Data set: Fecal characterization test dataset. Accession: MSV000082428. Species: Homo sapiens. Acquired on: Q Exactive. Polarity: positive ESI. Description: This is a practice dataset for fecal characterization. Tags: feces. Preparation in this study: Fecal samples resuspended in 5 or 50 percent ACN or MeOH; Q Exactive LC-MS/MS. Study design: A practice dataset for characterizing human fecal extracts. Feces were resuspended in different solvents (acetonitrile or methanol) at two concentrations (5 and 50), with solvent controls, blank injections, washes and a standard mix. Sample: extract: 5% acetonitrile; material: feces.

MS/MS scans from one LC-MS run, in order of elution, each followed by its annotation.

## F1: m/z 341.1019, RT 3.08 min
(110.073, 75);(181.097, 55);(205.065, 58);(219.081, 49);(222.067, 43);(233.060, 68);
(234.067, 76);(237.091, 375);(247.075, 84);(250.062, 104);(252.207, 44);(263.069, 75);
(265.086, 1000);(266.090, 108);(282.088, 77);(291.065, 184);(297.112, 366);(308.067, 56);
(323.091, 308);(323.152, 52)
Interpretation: Likely formula C19H16O6 ([M+H]+, ion C19H17O6+).

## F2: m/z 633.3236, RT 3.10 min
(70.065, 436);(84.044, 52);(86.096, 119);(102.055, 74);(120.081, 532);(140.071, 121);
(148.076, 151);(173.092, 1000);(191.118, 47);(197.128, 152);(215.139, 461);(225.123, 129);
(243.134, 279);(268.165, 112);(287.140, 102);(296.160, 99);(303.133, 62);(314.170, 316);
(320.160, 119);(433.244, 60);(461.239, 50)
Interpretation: Peaks explained: 173.092 C7H13N2O3+, 120.081 C8H10N+. Likely formula C30H44N6O9 ([M+H]+, ion C30H45N6O9+). Likely class: Polypeptides.
Ranked candidates for C30H44N6O9 [M+H]+: CC(C)CC(NC(=O)C(N)CCC(=O)O)C(=O)NC(C)C(=O)NC(Cc1ccccc1)C(=O)N1CCCC1C(=O)NCC(=O)O (in silico) (0.17) | something else (0.83)

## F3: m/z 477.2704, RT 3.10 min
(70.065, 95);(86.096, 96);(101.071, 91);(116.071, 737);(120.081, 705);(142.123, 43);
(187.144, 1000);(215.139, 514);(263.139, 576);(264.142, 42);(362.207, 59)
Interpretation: Likely formula C24H36N4O6 ([M+H]+, ion C24H37N4O6+). Likely class: Polypeptides.
Ranked candidates for C24H36N4O6 [M+H]+: CCC(C)C(NC(=O)C(N)C(C)O)C(=O)NC(Cc1ccccc1)C(=O)N1CCCC1C(=O)O (in silico) (0.19) | CC(C)CC(NC(=O)C(N)C(C)O)C(=O)NC(Cc1ccccc1)C(=O)N1CCCC1C(=O)O (in silico) (0.03) | something else (0.78)

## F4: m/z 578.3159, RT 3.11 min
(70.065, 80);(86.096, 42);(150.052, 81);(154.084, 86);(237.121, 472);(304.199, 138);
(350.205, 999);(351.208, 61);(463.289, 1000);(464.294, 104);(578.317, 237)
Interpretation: Likely formula C26H45N5O8 ([M+Na]+, ion C26H45N5NaO8+).

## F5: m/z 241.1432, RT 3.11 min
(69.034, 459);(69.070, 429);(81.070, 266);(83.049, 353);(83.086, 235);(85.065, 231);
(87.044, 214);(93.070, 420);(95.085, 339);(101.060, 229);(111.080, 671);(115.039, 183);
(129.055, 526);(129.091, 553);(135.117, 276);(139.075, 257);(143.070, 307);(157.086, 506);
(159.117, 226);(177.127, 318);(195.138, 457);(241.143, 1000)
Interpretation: Fragment formulas: 129.091 C7H13O2+, 111.080 C7H11O+. Likely formula C13H20O4 ([M+H]+, ion C13H21O4+).

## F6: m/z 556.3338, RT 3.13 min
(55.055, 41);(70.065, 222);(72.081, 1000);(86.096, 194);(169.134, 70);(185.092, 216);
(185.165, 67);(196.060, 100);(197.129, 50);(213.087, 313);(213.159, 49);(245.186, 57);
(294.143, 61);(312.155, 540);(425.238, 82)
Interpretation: Peaks explained: 312.155 C14H22N3O5+, 72.081 C4H10N+. Likely formula C26H45N5O8 ([M+H]+, ion C26H46N5O8+).

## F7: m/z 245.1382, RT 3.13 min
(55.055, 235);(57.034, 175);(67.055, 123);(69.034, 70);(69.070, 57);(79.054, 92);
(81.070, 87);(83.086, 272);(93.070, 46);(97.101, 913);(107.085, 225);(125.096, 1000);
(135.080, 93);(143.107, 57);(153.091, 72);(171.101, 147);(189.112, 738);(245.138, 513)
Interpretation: Level 3: related to the [M+H]+ ion of Diethyl 2-methyl-3-oxosuccinate, CCOC(=O)C(=O)C(C)C(=O)OCC, with +C3H6 (+42.0470 Da). So [M+H]+ of C12H20O5. The link is tentative.

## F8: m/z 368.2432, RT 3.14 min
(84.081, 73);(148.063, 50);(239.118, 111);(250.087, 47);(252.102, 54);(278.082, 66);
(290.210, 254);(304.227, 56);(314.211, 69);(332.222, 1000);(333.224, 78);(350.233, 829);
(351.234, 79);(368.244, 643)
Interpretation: Likely formula C20H33NO5 ([M+H]+, ion C20H34NO5+).
Ranked candidates for C20H33NO5 [M+H]+: CC1C(O)C=CC2CC(C(O)CCCCCCC(O)CC(=O)O)C=CN21 (in silico) (0.12) | something else (0.88)

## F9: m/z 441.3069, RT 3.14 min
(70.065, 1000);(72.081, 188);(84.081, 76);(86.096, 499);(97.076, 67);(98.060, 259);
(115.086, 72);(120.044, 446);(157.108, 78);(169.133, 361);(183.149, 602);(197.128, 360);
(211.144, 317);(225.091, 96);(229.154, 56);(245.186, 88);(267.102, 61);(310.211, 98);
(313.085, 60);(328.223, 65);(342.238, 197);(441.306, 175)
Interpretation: Peaks explained: 197.128 C10H17N2O2+, 183.149 C10H19N2O+, 169.133 C9H17N2O+, 120.044 C7H6NO+, 86.096 C5H12N+, 70.065 C4H8N+. Likely formula C22H40N4O5 ([M+H]+, ion C22H41N4O5+).

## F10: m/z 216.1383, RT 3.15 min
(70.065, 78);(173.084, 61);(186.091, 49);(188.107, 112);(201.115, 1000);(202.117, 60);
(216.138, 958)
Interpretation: The ion is C14H18NO+.

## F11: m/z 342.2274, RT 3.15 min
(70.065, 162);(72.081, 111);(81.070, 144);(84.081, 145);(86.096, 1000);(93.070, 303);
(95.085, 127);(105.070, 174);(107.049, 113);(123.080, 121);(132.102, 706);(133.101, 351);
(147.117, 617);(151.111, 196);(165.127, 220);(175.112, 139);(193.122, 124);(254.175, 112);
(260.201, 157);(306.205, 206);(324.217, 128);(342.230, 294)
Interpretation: Peaks explained: 165.127 C11H17O+, 147.117 C11H15+, 133.101 C10H13+, 132.102 C6H14NO2+, 93.070 C7H9+, 86.096 C5H12N+. Likely formula C18H31NO5 ([M+H]+, ion C18H32NO5+). Likely class: Carboxylic acids and derivatives.

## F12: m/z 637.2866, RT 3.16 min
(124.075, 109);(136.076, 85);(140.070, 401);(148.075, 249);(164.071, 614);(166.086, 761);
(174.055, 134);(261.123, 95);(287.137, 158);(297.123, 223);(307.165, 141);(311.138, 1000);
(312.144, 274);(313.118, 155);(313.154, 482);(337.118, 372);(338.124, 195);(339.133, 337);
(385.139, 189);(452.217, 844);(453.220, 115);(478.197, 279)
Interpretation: Likely formula C33H40N4O9 ([M+H]+, ion C33H41N4O9+). Likely class: Tetrapyrroles and derivatives.
Ranked candidates for C33H40N4O9 [M+H]+: CC1=C(CCC(=O)O)C(=Cc2[nH]c(CC3NC(=O)C(C(O)CO)=C3C)c(C)c2CCC(=O)O)N=C1C=C1NC(=O)C(C)=C1CCO (in silico) (0.06) | Cc1c(C=O)[nH]c(Cc2[nH]c3c(c2C)C(=O)C(C(=O)O)C3c2[nH]c(CC3NC(=O)C(CO)C3C)c(C)c2CCC(=O)O)c1CCO (in silico) (0.05) | something else (0.89)

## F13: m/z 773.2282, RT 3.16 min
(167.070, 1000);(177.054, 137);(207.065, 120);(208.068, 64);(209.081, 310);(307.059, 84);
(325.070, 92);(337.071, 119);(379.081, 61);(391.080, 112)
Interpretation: Assigned ions: 209.081 C11H13O4+, 167.070 C9H11O3+. The ion is C37H41O18+. Likely class: Flavonoids.

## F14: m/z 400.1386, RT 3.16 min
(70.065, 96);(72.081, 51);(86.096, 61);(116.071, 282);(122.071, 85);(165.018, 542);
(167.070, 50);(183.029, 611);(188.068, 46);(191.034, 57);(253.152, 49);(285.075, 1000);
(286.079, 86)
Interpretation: Likely formula C21H21NO7 ([M+H]+, ion C21H22NO7+). Likely class: Flavonoids.
Ranked candidates for C21H21NO7 [M+H]+: O=C1CC(c2ccc(O)cc2)Oc2cc(O)c(CN3CCCC3C(=O)O)c(O)c21 (in silico) (0.15) | something else (0.85)

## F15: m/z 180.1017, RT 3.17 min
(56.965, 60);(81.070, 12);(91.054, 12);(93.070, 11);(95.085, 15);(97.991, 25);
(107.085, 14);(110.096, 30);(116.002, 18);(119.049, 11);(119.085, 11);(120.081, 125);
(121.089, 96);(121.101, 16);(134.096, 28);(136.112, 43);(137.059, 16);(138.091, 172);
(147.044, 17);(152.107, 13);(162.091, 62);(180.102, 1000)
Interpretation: Fragments: 162.091 C10H12NO+, 138.091 C8H12NO+, 136.112 C9H14N+, 120.081 C8H10N+. The ion is C10H14NO2+.

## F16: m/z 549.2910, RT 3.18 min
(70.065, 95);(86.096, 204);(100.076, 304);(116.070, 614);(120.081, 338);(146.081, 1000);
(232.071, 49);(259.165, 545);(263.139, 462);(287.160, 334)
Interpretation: Peaks explained: 263.139 C14H19N2O3+, 259.165 C12H23N2O4+, 146.081 C6H12NO3+, 116.070 C5H10NO2+. Likely formula C27H40N4O8 ([M+H]+, ion C27H41N4O8+).

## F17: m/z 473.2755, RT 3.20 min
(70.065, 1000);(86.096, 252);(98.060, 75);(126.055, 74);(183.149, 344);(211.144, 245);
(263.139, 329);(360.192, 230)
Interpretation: Main product ions: 360.192 C19H26N3O4+, 263.139 C14H19N2O3+, 211.144 C11H19N2O2+, 183.149 C10H19N2O+, 86.096 C5H12N+, 70.065 C4H8N+. Likely formula C25H36N4O5 ([M+H]+, ion C25H37N4O5+). Likely class: Polypeptides.
Ranked candidates for C25H36N4O5 [M+H]+: CCC(C)C(N)C(=O)N1CCCC1C(=O)N1CCCC1C(=O)NC(Cc1ccccc1)C(=O)O (in silico) (0.12) | CC(C)CC(N)C(=O)N1CCCC1C(=O)N1CCCC1C(=O)NC(Cc1ccccc1)C(=O)O (in silico) (0.06) | something else (0.82)

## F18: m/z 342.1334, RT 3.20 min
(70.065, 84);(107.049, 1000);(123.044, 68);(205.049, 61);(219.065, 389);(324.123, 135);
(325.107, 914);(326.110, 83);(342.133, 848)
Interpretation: The ion is C19H20NO5+.

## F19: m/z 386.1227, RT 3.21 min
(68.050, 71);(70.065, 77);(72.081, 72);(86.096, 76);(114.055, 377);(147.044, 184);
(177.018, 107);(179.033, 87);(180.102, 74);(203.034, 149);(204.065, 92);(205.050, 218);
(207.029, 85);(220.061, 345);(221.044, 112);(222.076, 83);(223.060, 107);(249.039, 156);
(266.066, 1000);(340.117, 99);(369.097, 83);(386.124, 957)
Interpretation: The ion is C20H20NO7+. Likely class: Flavonoids.

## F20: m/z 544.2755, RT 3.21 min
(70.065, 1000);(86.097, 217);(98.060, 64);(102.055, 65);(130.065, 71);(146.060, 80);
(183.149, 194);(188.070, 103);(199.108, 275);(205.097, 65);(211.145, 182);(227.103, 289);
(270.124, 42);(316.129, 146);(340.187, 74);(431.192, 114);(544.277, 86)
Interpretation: Likely formula C27H37N5O7 ([M+H]+, ion C27H38N5O7+). Likely class: Polypeptides.
Ranked candidates for C27H37N5O7 [M+H]+: CC(C)CC(N)C(=O)N1CCCC1C(=O)NC(CCC(=O)O)C(=O)NC(Cc1c[nH]c2ccccc12)C(=O)O (in silico) (0.09) | CCC(C)C(N)C(=O)N1CCCC1C(=O)NC(CCC(=O)O)C(=O)NC(Cc1c[nH]c2ccccc12)C(=O)O (in silico) (0.06) | something else (0.85)

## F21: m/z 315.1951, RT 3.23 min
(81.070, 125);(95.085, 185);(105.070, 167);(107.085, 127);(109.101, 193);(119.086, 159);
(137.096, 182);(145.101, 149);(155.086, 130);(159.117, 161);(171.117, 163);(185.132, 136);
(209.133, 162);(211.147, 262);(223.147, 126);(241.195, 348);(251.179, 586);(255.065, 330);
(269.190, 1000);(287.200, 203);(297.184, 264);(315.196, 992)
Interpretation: The ion is C20H27O3+.

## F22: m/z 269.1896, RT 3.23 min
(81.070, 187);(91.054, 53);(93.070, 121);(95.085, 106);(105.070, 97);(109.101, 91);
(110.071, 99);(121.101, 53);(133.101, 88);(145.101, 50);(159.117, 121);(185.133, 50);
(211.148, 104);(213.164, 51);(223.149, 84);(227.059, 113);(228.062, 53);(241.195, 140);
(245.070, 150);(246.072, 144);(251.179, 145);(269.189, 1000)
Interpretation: The ion is C19H25O+.

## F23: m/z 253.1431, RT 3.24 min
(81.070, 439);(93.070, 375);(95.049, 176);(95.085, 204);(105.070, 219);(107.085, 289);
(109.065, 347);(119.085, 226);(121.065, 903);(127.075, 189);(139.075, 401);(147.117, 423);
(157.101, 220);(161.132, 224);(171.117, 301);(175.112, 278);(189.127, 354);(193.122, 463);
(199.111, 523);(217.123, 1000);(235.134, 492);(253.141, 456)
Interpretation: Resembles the [M+H]+ spectrum of Burrodin (C=C1C(=O)OC2CC(C)C3C(O)CC(=O)C3(C)CC12, m/z 265.1434); the precursor differs by -C. Formula C14H20O4, [M+H]+. The scaffold is a hypothesis.

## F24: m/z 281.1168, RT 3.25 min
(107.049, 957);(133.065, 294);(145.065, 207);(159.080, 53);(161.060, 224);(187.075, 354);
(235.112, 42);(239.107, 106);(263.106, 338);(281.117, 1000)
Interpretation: The ion is C18H17O3+.

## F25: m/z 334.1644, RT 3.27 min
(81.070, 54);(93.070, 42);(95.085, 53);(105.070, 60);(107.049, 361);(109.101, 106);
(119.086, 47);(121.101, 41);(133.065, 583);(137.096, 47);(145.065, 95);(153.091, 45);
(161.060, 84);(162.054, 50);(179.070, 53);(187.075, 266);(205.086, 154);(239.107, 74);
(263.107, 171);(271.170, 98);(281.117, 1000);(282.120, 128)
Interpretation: Likely formula C18H20O5 ([M+NH4]+, ion C18H24NO5+).
